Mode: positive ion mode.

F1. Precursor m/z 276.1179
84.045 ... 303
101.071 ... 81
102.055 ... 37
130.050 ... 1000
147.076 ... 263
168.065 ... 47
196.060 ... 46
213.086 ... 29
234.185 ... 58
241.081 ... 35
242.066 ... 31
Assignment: Fragment formulas: 147.076 C5H11N2O3+, 130.050 C5H8NO3+, 101.071 C4H9N2O+, 84.045 C4H6NO+. The ion is C10H18N3O6+. Class: Carboxylic acids and derivatives. Observed at 8.3 min. Collision energy 35.

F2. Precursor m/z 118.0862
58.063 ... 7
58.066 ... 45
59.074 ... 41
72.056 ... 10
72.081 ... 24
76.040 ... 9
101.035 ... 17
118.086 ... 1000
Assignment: Assigned ions: 76.040 C2H6NO2+, 72.081 C4H10N+, 58.066 C3H8N+. The ion is C5H12NO2+. Class: Carboxylic acids and derivatives. Observed at 8.5 min. Collision energy 35.

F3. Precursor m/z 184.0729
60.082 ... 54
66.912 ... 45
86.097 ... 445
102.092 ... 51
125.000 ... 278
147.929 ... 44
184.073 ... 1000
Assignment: Phosphocholine, C[N+](C)(C)CCOP(=O)([O-])O; C5H15NO4P, [M]+. No standard was run. Observed at 8.5 min. Collision energy 35.
Possible structures for C5H14NO4P [M]+ (probability): Phosphocholine, C[N+](C)(C)CCOP(=O)([O-])O 94% | other 6%

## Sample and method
Organism or sample type: Mus musculus
Acquired on: Thermo Q Exactive Orbitrap
Preparation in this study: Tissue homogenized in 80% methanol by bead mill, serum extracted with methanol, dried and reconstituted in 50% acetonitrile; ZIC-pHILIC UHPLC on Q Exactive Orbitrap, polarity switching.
This injection: health: diabetic pregnancy (hyperglycemic); treatment: 13C-glucose infusion of dam for 3 hours; time: embryonic day 15; genotype: Akita diabetic dam; material: maternal serum
Dataset: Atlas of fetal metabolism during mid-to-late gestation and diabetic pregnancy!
